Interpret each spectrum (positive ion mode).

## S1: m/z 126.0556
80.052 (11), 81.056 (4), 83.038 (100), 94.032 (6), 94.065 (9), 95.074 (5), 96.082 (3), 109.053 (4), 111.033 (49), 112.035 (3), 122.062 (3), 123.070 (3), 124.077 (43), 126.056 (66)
Likely formula C6H7NO2 ([M+H]+, ion C6H8NO2+). (p = 0.97). Eluted at 0.4 min.

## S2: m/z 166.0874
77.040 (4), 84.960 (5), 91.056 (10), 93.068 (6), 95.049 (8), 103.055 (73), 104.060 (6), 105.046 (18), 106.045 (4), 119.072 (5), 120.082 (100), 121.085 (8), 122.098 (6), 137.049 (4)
Tentative: Phenylalanine (C9H11NO2, [M+H]+), NC(Cc1ccccc1)C(=O)O, or a close isomer. Eluted at 0.5 min.
Peak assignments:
- 120.082: C8H10N+ loss of CH2O2
- 103.055: C8H7+ loss of CH5NO2
- 95.049: C6H7O+ loss of C3H5NO
- 91.056: C7H7+ loss of C2H5NO2

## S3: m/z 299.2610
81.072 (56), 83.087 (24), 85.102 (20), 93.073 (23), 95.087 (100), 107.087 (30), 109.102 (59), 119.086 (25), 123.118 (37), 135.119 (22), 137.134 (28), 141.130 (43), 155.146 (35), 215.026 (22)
Likely formula C18H34O3 ([M+H]+, ion C18H35O3+). Class: Fatty Acyls. (p = 0.95). Eluted at 6.2 min.
Structure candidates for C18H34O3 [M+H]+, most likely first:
- 10-Oxooctadecanoic acid, CCCCCCCCC(=O)CCCCCCCCC(=O)O (0.56)
- something else (0.44)
Peak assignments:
- 137.134: C10H17+ loss of C8H18O3
- 123.118: C9H15+ loss of C9H20O3
- 119.086: C9H11+ loss of C9H24O3
- 109.102: C8H13+ loss of C10H22O3
- 107.087: C8H11+ loss of C10H24O3
- 95.087: C7H11+
- 85.102: C6H13+
- 83.087: C6H11+

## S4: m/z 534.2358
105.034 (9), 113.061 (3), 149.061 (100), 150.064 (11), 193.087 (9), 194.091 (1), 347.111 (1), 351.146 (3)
Likely formula C27H32O10 ([M+NH4]+, ion C27H36NO10+). (p = 0.96). Eluted at 6.5 min.
Structure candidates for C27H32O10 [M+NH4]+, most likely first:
- O=C(CCCC(=O)OCCOCCOC(=O)c1ccccc1)OCCOCCOC(=O)c1ccccc1 (in silico) (0.20)
- something else (0.80)
Peak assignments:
- 193.087: C11H13O3+
- 149.061: C9H9O2+
- 105.034: C7H5O+

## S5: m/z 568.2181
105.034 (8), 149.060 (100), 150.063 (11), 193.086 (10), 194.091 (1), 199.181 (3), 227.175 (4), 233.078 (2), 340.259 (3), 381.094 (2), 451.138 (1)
Likely formula C30H30O10 ([M+NH4]+, ion C30H34NO10+). (p = 0.97). Eluted at 6.7 min.
Structure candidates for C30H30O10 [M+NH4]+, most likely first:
- O=C(OCCOCCOC(=O)c1ccccc1C(=O)OCCOCCOC(=O)c1ccccc1)c1ccccc1 (in silico) (0.19)
- something else (0.81)
Peak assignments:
- 193.086: C11H13O3+
- 149.060: C9H9O2+
- 105.034: C7H5O+

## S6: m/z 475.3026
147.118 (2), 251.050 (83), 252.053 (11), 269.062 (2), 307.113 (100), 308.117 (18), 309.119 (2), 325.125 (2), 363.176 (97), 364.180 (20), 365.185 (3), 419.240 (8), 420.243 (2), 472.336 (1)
Likely formula C28H43O4P ([M+H]+, ion C28H44O4P+). Class: Organic phosphoric acids and derivatives. (p = 0.90). Eluted at 8.1 min.
Structure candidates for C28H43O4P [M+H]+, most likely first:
- bis(2,4-ditert-butylphenyl) hydrogen phosphate, CC(C)(C)c1ccc(OP(=O)(O)Oc2ccc(C(C)(C)C)cc2C(C)(C)C)c(C(C)(C)C)c1 (0.30)
- bis(2,6-ditert-butylphenyl) hydrogen phosphate, CC(C)(C)c1cccc(C(C)(C)C)c1OP(=O)(O)Oc1c(C(C)(C)C)cccc1C(C)(C)C (0.07)
- CC(C)(C)CC(C)(C)c1ccc(OP(=O)(O)Oc2ccc(C(C)(C)CC(C)(C)C)cc2)cc1 (0.04)
- bis(3,5-ditert-butylphenyl) hydrogen phosphate, CC(C)(C)c1cc(OP(=O)(O)Oc2cc(C(C)(C)C)cc(C(C)(C)C)c2)cc(C(C)(C)C)c1 (0.03)
- something else (0.56)
Peak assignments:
- 419.240: C24H36O4P+ loss of C4H8
- 363.176: C20H28O4P+ loss of C8H16
- 307.113: C16H20O4P+ loss of C12H24

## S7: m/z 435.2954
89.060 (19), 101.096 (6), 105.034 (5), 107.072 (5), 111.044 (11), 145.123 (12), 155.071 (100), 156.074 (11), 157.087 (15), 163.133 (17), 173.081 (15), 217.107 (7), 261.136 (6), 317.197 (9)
Level 3: C22H42O8 | [M+H]+ | Bis[2-(2-butoxyethoxy)ethyl] hexandioate or isomer | CCCCOCCOCCOC(=O)CCCCC(=O)OCCOCCOCCCC. Eluted at 6.7 min.
Peak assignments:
- 317.197: C16H29O6+ loss of C6H14O2
- 261.136: C12H21O6+ loss of C10H22O2
- 217.107: C10H17O5+
- 173.081: C8H13O4+
- 163.133: C8H19O3+
- 157.087: C8H13O3+
- 155.071: C8H11O3+
- 145.123: C8H17O2+
- 111.044: C6H7O2+
- 107.072: C4H11O3+
- 101.096: C6H13O+
- 89.060: C4H9O2+

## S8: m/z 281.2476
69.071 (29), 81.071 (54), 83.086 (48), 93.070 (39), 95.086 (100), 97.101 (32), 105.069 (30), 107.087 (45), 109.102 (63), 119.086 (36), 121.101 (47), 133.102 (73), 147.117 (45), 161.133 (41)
Ion formula C18H33O2+; adduct and structure open. (p = 1.00). Eluted at 6.9 min.
Peak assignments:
- 147.117: C11H15+ loss of C7H18O2
- 133.102: C10H13+ loss of C8H20O2
- 121.101: C9H13+ loss of C9H20O2
- 119.086: C9H11+ loss of C9H22O2
- 109.102: C8H13+ loss of C10H20O2
- 107.087: C8H11+ loss of C10H22O2
- 105.069: C8H9+ loss of C10H24O2
- 97.101: C7H13+ loss of C11H20O2
- 95.086: C7H11+ loss of C11H22O2
- 93.070: C7H9+ loss of C11H24O2
- 83.086: C6H11+ loss of C12H22O2
- 81.071: C6H9+
- 69.071: C5H9+

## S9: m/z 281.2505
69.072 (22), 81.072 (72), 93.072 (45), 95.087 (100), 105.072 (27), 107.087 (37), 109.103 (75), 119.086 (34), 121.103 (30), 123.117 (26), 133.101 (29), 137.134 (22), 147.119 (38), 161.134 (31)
Ion formula C18H33O2+; adduct and structure open. Class: Fatty Acyls. (p = 1.00). Eluted at 6.2 min.
Peak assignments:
- 137.134: C10H17+ loss of C8H16O2
- 133.101: C10H13+ loss of C8H20O2
- 123.117: C9H15+ loss of C9H18O2
- 121.103: C9H13+ loss of C9H20O2
- 119.086: C9H11+ loss of C9H22O2
- 109.103: C8H13+ loss of C10H20O2
- 107.087: C8H11+ loss of C10H22O2
- 95.087: C7H11+ loss of C11H22O2
- 81.072: C6H9+

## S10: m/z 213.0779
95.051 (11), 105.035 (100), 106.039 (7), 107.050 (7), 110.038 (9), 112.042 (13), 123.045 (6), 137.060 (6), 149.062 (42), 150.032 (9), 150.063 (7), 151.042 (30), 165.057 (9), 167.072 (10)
Ion formula C10H13O5+; adduct and structure open. May be an in-source fragment. (p = 0.98). Eluted at 0.9 min.
Peak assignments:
- 167.072: C9H11O3+ loss of CH2O2
- 165.057: C9H9O3+ loss of CH4O2
- 137.060: C8H9O2+ loss of C2H4O3
- 123.045: C7H7O2+ loss of C3H6O3
- 107.050: C7H7O+ loss of C3H6O4
- 105.035: C7H5O+ loss of C3H8O4
- 95.051: C6H7O+ loss of C4H6O4

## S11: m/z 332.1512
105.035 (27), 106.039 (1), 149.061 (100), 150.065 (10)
Diethylene glycol dibenzoate, O=C(OCCOCCOC(=O)c1ccccc1)c1ccccc1; C18H18O5, [M+NH4]+. No standard was run. (p = 0.97). Eluted at 0.9 min.
Structure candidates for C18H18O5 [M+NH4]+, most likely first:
- Diethylene glycol dibenzoate, O=C(OCCOCCOC(=O)c1ccccc1)c1ccccc1 (0.97)
- something else (0.03)
Peak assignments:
- 149.061: C9H9O2+ (piece *CCOC(=O)c1ccccc1)
- 105.035: C7H5O+ benzoyl

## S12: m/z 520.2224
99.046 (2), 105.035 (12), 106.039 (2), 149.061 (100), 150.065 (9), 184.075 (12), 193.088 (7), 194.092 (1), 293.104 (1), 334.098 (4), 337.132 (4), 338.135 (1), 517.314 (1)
Likely formula C26H30O10 ([M+NH4]+, ion C26H34NO10+). (p = 0.97). Eluted at 6.2 min.
Structure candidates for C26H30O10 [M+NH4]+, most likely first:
- O=C(CCC(=O)OCCOCCOC(=O)c1ccccc1)OCCOCCOC(=O)c1ccccc1 (in silico) (0.23)
- something else (0.77)
Peak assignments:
- 184.075: C12H10NO+
- 149.061: C9H9O2+
- 105.035: C7H5O+

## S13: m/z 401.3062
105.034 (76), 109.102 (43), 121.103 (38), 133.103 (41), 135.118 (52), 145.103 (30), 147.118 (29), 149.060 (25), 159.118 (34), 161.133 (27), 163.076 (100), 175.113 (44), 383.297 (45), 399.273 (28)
Best ion formula, uncertain: C26H41O3+. (p = 0.86). Eluted at 6.6 min.
Peak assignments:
- 383.297: C26H39O2+ loss of H2O
- 175.113: C12H15O+
- 163.076: C10H11O2+
- 161.133: C12H17+
- 159.118: C12H15+
- 149.060: C9H9O2+
- 147.118: C11H15+
- 145.103: C11H13+
- 135.118: C10H15+
- 133.103: C10H13+
- 121.103: C9H13+
- 109.102: C8H13+
- 105.034: C7H5O+

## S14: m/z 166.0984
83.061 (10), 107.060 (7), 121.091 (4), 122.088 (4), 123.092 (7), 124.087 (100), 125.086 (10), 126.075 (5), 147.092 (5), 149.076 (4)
Likely formula C8H11N3O ([M+H]+, ion C8H12N3O+). (p = 0.97). Eluted at 12.1 min.
Peak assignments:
- 124.087: C6H10N3+ loss of C2H2O
- 123.092: C7H11N2+ loss of HNCO
- 107.060: C6H7N2+ loss of C2H5NO
- 83.061: C4H7N2+ loss of C4H5NO

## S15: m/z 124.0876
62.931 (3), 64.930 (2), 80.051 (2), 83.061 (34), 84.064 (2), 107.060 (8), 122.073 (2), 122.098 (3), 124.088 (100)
Ion formula C6H10N3+; adduct and structure open. (p = 1.00). Eluted at 12.2 min.
Peak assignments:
- 124.088: C6H10N3+ precursor
- 107.060: C6H7N2+ loss of NH3
- 83.061: C4H7N2+ loss of C2H3N
- 80.051: C5H6N+ loss of CH4N2

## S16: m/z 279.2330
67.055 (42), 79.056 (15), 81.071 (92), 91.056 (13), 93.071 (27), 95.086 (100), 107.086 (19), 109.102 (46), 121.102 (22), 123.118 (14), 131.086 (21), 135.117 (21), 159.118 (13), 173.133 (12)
Lipid FA 18:3 (C18H30O2, [M+H]+), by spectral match. The chain is known only by its carbons and double bonds. Eluted at 6.6 min.
Peak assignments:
- 135.117: C10H15+ loss of C8H16O2
- 131.086: C10H11+ loss of C8H20O2
- 123.118: C9H15+ loss of C9H16O2
- 121.102: C9H13+ loss of C9H18O2
- 109.102: C8H13+ loss of C10H18O2
- 107.086: C8H11+ loss of C10H20O2
- 95.086: C7H11+ loss of C11H20O2
- 93.071: C7H9+ loss of C11H22O2
- 91.056: C7H7+ loss of C11H24O2
- 81.071: C6H9+ loss of C12H22O2
- 79.056: C6H7+
- 67.055: C5H7+

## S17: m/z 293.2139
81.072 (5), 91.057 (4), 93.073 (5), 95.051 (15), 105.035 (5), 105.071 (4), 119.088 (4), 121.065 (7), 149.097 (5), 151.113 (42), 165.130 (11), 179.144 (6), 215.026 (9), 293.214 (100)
Ion formula C18H29O3+; adduct and structure open. (p = 1.00). Eluted at 6.3 min.
Peak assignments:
- 293.214: C18H29O3+ precursor
- 179.144: C12H19O+ loss of C6H10O2
- 151.113: C10H15O+ loss of C8H14O2
- 149.097: C10H13O+ loss of C8H16O2
- 121.065: C8H9O+ loss of C10H20O2
- 105.071: C8H9+ loss of C10H20O3
- 105.035: C7H5O+ loss of C11H24O2
- 95.051: C6H7O+ loss of C12H22O2
- 81.072: C6H9+

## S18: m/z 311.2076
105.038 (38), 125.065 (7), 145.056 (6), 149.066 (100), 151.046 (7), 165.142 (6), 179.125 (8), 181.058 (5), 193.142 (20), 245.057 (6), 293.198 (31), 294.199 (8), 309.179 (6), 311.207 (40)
Ion formula C15H27N4O3+; adduct and structure open. This ion alone may not settle the call. (p = 0.92). Eluted at 3.3 min.
Peak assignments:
- 311.207: C15H27N4O3+ precursor
- 293.198: C15H25N4O2+ loss of H2O

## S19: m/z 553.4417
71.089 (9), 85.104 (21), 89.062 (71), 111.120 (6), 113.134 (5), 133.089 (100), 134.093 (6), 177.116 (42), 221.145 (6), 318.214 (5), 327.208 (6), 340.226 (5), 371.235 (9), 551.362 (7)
Ion formula C28H61N2O8+; adduct and structure open. This ion alone may not settle the call. (p = 0.92). Eluted at 7.3 min.
Peak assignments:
- 113.134: C8H17+

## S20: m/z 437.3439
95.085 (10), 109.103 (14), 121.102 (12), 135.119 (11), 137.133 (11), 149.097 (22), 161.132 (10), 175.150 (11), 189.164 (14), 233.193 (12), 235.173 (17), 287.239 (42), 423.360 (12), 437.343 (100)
Ion formula C30H45O2+; adduct and structure open. (p = 1.00). Eluted at 9.0 min.
Structure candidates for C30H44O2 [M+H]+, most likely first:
- CC1CCC2(C)CCC3(C)C(=CC(=O)C4C5(C)C=CC(=O)C(C)(C)C5CCC43C)C2C1C (in silico) (0.08)
- CC1(C)CCC2(C)CCC3(C)C(=CC(=O)C4C5(C)C=CC(=O)C(C)(C)C5CCC43C)C2C1 (in silico) (0.05)
- something else (0.87)
Peak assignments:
- 437.343: C30H45O2+ precursor
- 287.239: C20H31O+ loss of C10H14O
- 233.193: C16H25O+
- 189.164: C14H21+
- 175.150: C13H19+
- 161.132: C12H17+
- 149.097: C10H13O+
- 137.133: C10H17+
- 121.102: C9H13+
- 95.085: C7H11+

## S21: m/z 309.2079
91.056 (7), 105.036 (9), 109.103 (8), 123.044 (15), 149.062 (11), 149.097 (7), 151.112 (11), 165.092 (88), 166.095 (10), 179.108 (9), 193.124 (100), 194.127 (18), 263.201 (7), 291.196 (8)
Likely formula C18H28O4 ([M+H]+, ion C18H29O4+). (p = 0.93). Eluted at 6.4 min.
Peak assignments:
- 291.196: C18H27O3+ loss of H2O
- 263.201: C17H27O2+ loss of CH2O2
- 193.124: C12H17O2+ loss of C6H12O2
- 179.108: C11H15O2+ loss of C7H14O2
- 165.092: C10H13O2+ loss of C8H16O2
- 151.112: C10H15O+ loss of C8H14O3
- 149.097: C10H13O+ loss of C8H16O3
- 123.044: C7H7O2+ loss of C11H22O2
- 109.103: C8H13+
- 91.056: C7H7+

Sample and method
Sample origin: Homo sapiens
Instrument: maXis
Study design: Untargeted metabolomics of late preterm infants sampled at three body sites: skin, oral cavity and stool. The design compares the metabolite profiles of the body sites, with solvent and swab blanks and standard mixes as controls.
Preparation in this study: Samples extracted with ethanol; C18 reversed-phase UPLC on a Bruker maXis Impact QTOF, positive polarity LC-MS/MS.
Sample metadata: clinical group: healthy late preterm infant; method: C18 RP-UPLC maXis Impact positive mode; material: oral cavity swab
